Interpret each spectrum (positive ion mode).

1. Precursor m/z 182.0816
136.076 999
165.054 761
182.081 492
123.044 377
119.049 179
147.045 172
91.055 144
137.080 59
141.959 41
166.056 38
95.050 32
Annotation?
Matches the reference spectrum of Tyrosine. Formula C9H11NO3, ion [M+H]+, structure NC(Cc1ccc(O)cc1)C(=O)O. A positional isomer or stereoisomer could give the same spectrum. Observed at 0.6 min.
Assigned peaks: 182.081 C9H12NO3+ precursor; 165.054 C9H9O3+; 147.045 C9H7O2+; 136.076 C8H10NO+; 123.044 C7H7O2+; 119.049 C8H7O+; 95.050 C6H7O+; 91.055 C7H7+

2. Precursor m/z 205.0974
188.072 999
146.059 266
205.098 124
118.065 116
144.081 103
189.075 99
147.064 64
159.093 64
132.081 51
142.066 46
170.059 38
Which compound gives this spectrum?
Putatively Tryptophan (C11H12N2O2, [M+H]+): NC(Cc1c[nH]c2ccccc12)C(=O)O Ambiguous: O=C(O)CNCc1c[nH]c2ccccc12 fits too. Class: Organoheterocyclic compounds / Indoles and derivatives. Observed at 0.6 min.
Assigned peaks: 205.098 C11H13N2O2+ precursor; 188.072 C11H10NO2+; 146.059 C9H8NO+; 144.081 C10H10N+; 142.066 C10H8N+; 132.081 C9H10N+; 118.065 C8H8N+

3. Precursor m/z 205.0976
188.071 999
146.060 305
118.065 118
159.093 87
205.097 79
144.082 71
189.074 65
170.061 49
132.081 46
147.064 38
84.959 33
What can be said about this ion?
Putatively Tryptophan (C11H12N2O2, [M+H]+): NC(Cc1c[nH]c2ccccc12)C(=O)O Could also be O=C(O)CNCc1c[nH]c2ccccc12. Observed at 1.1 min.
Assigned peaks: 205.097 C11H13N2O2+ precursor; 188.071 C11H10NO2+; 170.061 C11H8NO+; 146.060 C9H8NO+; 144.082 C10H10N+; 132.081 C9H10N+; 118.065 C8H8N+

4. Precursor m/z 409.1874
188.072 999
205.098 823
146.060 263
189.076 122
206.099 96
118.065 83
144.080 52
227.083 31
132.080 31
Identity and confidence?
Composition C22H25N4O4+; not identified further. Class: Indoles and derivatives. Confidence 0.99. Observed at 2.1 min.
Assigned peaks: 205.098 C11H13N2O2+; 188.072 C11H10NO2+; 146.060 C9H8NO+; 144.080 C10H10N+; 118.065 C8H8N+

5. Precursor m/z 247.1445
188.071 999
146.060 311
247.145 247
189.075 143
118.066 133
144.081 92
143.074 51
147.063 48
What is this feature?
Composition C14H19N2O2+; not identified further. Confidence 1.00. Observed at 2.4 min.
Assigned peaks: 247.145 C14H19N2O2+ precursor; 188.071 C11H10NO2+; 146.060 C9H8NO+; 144.081 C10H10N+; 118.066 C8H8N+

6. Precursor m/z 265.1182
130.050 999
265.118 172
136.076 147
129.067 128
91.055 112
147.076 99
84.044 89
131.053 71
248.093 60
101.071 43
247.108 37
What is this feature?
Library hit: Phenylacetylglutamine; C13H16N2O4; [M+H]+; NC(=O)CCC(NC(=O)Cc1ccccc1)C(=O)O. No standard was run, so an isomer is possible. Compound class: Organic acids and derivatives / Carboxylic acids and derivatives. Observed at 2.5 min.
Assigned peaks: 265.118 C13H17N2O4+ precursor; 248.093 C13H14NO4+; 247.108 C13H15N2O3+; 147.076 C5H11N2O3+ (piece *NC(CCC(N)=O)C(=O)O); 136.076 C8H10NO+ (piece *NC(=O)Cc1ccccc1); 130.050 C5H8NO3+ (piece *C(CCC(N)=O)C(=O)O); 129.067 C5H9N2O2+; 101.071 C4H9N2O+; 91.055 C7H7+ benzyl/tropylium; 84.044 C4H6NO+

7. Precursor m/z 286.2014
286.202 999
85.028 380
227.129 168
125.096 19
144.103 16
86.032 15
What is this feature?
acylcarnitine; CAR 8:1; C15H27NO4; [M+H]+. Observed at 3.8 min.
Assigned peaks: 286.202 C15H28NO4+ precursor; 227.129 C12H19O4+; 125.096 C8H13O+; 85.028 C4H5O2+

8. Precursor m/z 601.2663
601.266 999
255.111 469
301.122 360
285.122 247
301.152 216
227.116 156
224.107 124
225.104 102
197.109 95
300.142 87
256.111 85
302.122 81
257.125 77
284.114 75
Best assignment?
Ion C33H37N4O7+, likely [M+H]+ of C33H36N4O7; structure open. Class: Tetrapyrroles and derivatives. Confidence 0.92. Observed at 4.0 min.
Assigned peaks: 601.266 C33H37N4O7+ precursor; 301.152 C12H21N4O5+; 301.122 C19H15N3O+•; 285.122 C13H19NO6+•; 284.114 C13H18NO6+; 257.125 C10H17N4O4+; 256.111 C16H16O3+•; 255.111 C12H17NO5+•; 227.116 C11H17NO4+•; 225.104 C14H13N2O+; 224.107 C15H14NO+

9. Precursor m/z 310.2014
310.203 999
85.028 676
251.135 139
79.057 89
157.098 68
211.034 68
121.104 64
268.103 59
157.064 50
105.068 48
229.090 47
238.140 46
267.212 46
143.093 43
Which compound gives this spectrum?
Composition C17H28NO4+; not identified further. Class: Fatty Acyls. Confidence 0.95. Observed at 4.1 min.
Assigned peaks: 310.203 C17H28NO4+ precursor; 85.028 C4H5O2+

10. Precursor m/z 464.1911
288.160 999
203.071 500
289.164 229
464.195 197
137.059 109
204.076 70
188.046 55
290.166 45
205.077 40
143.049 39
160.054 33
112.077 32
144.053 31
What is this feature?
Ion C23H30NO9+, likely [M+H]+ of C23H29NO9; structure open. Class: Organooxygen compounds. Confidence 0.94. Observed at 4.3 min.
Candidates for C23H29NO9 [M+H]+, with the chance of each: COc1cc(C=CC=CC(=O)N2CCCCC2)ccc1OC1OC(C(=O)O)C(O)C(O)C1O (in silico): 0.21; COc1ccc(C=CC=CC(=O)N2CCCCC2)cc1OC1OC(C(=O)O)C(O)C(O)C1O (in silico): 0.03; other: 0.76
Assigned peaks: 464.195 C23H30NO9+ precursor; 288.160 C17H22NO3+; 203.071 C12H11O3+

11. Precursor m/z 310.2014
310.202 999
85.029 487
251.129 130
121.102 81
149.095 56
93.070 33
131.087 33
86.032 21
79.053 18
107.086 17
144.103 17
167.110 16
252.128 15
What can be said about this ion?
Level 3: CAR 10:3 | C17H27NO4 | [M+H]+. The chain is known only by its carbons and double bonds. Observed at 4.5 min.
Assigned peaks: 310.202 C17H28NO4+ precursor; 131.087 C10H11+; 121.102 C9H13+; 93.070 C7H9+; 85.029 C4H5O2+

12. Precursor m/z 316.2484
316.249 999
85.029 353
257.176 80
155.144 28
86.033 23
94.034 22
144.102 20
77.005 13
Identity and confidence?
Lipid: CAR 10:0 (C17H33NO4, [M+H]+). Observed at 5.5 min.
Assigned peaks: 316.249 C17H34NO4+ precursor; 257.176 C14H25O4+; 155.144 C10H19O+; 144.102 C7H14NO2+; 85.029 C4H5O2+

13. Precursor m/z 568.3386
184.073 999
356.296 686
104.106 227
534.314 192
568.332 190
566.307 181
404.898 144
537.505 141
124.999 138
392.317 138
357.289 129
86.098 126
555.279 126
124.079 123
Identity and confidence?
Level 3: LPC 22:6 | C30H50NO7P | [M+H]+. Observed at 5.6 min.
Assigned peaks: 392.317 C24H42NO3+; 356.296 C24H38NO+; 184.073 C5H15NO4P+; 124.999 C2H6O4P+

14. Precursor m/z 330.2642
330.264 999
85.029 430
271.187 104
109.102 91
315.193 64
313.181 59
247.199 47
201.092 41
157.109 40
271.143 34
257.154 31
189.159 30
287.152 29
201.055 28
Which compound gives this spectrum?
Composition C18H36NO4+; not identified further. Class: Fatty Acyls. Confidence 0.91. Observed at 5.8 min.
Assigned peaks: 330.264 C18H36NO4+ precursor; 85.029 C4H5O2+

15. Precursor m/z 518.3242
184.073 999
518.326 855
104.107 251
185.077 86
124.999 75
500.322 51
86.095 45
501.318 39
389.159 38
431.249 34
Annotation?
LPC 18:3, C26H48NO7P, [M+H]+; lysophosphatidylcholine by its class-specific fragments. The chain is known only by its carbons and double bonds. Observed at 6.1 min.
Assigned peaks: 518.326 C26H49NO7P+ precursor; 184.073 C5H15NO4P+; 124.999 C2H6O4P+; 104.107 C5H14NO+

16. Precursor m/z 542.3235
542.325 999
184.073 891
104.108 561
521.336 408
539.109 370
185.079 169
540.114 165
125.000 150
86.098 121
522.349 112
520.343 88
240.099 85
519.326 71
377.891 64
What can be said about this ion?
[M+H]+ of LPC 20:5, C28H48NO7P (rule-based lipid annotation). Observed at 6.2 min.
Assigned peaks: 542.325 C28H49NO7P+ precursor; 240.099 C8H19NO5P+; 184.073 C5H15NO4P+; 125.000 C2H6O4P+; 104.108 C5H14NO+

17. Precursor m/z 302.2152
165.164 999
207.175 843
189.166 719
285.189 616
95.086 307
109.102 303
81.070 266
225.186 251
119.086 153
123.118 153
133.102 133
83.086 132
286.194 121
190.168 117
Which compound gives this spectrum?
Composition C16H32NO2S+; not identified further. Class: Fatty Acyls. Confidence 0.97. Observed at 6.2 min.
Assigned peaks: 285.189 C16H29O2S+; 225.186 C14H25O2+; 207.175 C14H23O+; 165.164 C12H21+; 133.102 C10H13+; 119.086 C9H11+; 109.102 C8H13+; 95.086 C7H11+; 83.086 C6H11+; 81.070 C6H9+

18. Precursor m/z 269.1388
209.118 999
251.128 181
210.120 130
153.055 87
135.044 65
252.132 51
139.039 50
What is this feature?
Composition C14H21O5+; not identified further. Confidence 0.99. Observed at 6.3 min.
Assigned peaks: 251.128 C14H19O4+; 209.118 C12H17O3+; 153.055 C8H9O3+; 139.039 C7H7O3+; 135.044 C8H7O2+

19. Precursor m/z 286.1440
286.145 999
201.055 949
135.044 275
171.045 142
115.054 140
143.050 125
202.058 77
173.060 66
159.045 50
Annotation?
Piperine, C17H19NO3, [M+H]+, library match (level 2). SMILES c1(C=CC=CC(=O)N2CCCCC2)ccc2c(c1)OCO2 Isomers are not excluded. Belongs to Alkaloids and derivatives. Observed at 6.4 min.
Assigned peaks: 286.145 C17H20NO3+ precursor; 201.055 C12H9O3+ (piece *C(=O)C=CC=Cc1ccc2c(c1)OCO2); 173.060 C11H9O2+ (piece *C=CC=Cc1ccc2c(c1)OCO2); 171.045 C11H7O2+; 159.045 C10H7O2+; 143.050 C10H7O+; 135.044 C8H7O2+; 115.054 C9H7+

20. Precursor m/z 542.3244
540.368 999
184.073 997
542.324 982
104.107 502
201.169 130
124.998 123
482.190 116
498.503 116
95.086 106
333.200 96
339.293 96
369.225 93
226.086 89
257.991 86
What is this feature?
Level 3: LPC 20:5 | C28H48NO7P | [M+H]+. Observed at 6.6 min.
Assigned peaks: 542.324 C28H49NO7P+ precursor; 226.086 C14H12NO2+; 184.073 C5H15NO4P+; 104.107 C5H14NO+; 95.086 C7H11+

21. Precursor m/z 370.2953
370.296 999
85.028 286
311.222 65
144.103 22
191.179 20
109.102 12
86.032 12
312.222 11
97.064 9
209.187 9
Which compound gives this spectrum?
Lipid: CAR 14:1 (C21H39NO4, [M+H]+). Observed at 6.9 min.
Assigned peaks: 370.296 C21H40NO4+ precursor; 311.222 C18H31O4+; 191.179 C14H23+; 144.103 C7H14NO2+; 109.102 C8H13+; 85.028 C4H5O2+

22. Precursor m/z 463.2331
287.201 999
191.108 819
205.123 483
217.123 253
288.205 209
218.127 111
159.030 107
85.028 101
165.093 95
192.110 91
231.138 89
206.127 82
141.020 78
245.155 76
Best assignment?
Composition C25H35O8+; not identified further. Confidence 0.97. Observed at 6.9 min.
Assigned peaks: 287.201 C19H27O2+; 231.138 C15H19O2+; 217.123 C14H17O2+; 205.123 C13H17O2+; 191.108 C12H15O2+; 159.030 C6H7O5+; 85.028 C4H5O2+

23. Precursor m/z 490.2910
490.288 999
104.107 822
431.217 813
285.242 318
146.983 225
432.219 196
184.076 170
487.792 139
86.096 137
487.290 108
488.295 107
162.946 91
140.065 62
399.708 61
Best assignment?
Level 3: C22H46NO7P | [M+Na]+ | LPC 14:0 or isomer. Observed at 7.0 min.
Assigned peaks: 490.288 C22H46NNaO7P+ precursor; 431.217 C19H37NaO7P+; 285.242 C17H33O3+; 184.076 C12H10NO+; 146.983 C2H5NaO4P+; 104.107 C5H14NO+; 86.096 C5H12N+

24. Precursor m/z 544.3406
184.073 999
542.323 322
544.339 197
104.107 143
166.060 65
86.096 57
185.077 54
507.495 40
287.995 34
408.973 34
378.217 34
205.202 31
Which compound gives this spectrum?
Level 3: LPC 20:4 | C28H50NO7P | [M+H]+. Observed at 7.4 min.
Assigned peaks: 544.339 C28H51NO7P+ precursor; 184.073 C5H15NO4P+; 104.107 C5H14NO+; 86.096 C5H12N+

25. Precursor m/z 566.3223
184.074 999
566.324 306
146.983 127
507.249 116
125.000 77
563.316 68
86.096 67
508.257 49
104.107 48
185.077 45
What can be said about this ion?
Composition C28H50NNaO7P+; not identified further. Class: Glycerophospholipids. Confidence 1.00. Observed at 7.4 min.
Assigned peaks: 507.249 C25H41NaO7P+; 146.983 C2H5NaO4P+; 104.107 C5H14NO+; 86.096 C5H12N+

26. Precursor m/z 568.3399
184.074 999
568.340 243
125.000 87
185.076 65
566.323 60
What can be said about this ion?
Composition C30H51NO7P+; not identified further. Class: Glycerophospholipids. Confidence 0.99. Observed at 7.5 min.
Assigned peaks: 568.340 C30H51NO7P+ precursor; 184.074 C5H15NO4P+; 125.000 C2H6O4P+

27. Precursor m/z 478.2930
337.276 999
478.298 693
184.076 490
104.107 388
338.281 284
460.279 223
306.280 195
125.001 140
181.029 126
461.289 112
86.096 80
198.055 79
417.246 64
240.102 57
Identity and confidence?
The ion is best explained as C23H45NO7P+. Observed at 7.5 min.
Assigned peaks: 478.298 C23H45NO7P+ precursor; 306.280 C20H36NO+; 240.102 C15H14NO2+; 198.055 C12H8NO2+; 184.076 C12H10NO+; 104.107 C5H14NO+; 86.096 C5H12N+

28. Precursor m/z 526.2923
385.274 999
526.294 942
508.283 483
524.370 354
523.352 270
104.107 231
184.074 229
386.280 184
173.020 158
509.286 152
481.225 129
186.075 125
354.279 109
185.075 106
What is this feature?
Composition C27H45NO7P+; not identified further. Confidence 1.00. Observed at 7.5 min.
Assigned peaks: 526.294 C27H45NO7P+ precursor; 508.283 C27H43NO6P+; 385.274 C25H37O3+; 354.279 C24H36NO+; 186.075 C8H12NO4+; 184.074 C5H15NO4P+; 173.020 C3H10O6P+; 104.107 C5H14NO+

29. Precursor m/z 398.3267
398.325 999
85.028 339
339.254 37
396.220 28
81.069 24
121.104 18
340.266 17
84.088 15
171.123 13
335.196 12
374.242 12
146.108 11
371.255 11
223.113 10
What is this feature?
Composition C23H44NO4+; not identified further. Class: Fatty Acyls. Confidence 0.99. Observed at 7.6 min.
Assigned peaks: 398.325 C23H44NO4+ precursor; 339.254 C20H35O4+; 85.028 C4H5O2+; 81.069 C6H9+

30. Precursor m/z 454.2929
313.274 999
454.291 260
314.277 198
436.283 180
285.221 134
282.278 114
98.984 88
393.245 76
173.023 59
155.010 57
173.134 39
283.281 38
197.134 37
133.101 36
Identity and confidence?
Lipid: LPE 16:0 (C21H44NO7P, [M+H]+). Branching and the place of the chain on the backbone are not determined. Observed at 7.7 min.
Assigned peaks: 454.291 C21H45NO7P+ precursor; 436.283 C21H43NO6P+; 313.274 C19H37O3+; 285.221 C20H29O+; 155.010 C3H8O5P+; 98.984 H4O4P+

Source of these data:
Organism or sample type: Homo sapiens
Mass spectrometer: maXis 4G
Preparation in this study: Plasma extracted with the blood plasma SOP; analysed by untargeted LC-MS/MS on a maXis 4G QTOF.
Material: blood plasma
Clinical group: healthy
Data set: Nobel twin study blood plasma
Accession: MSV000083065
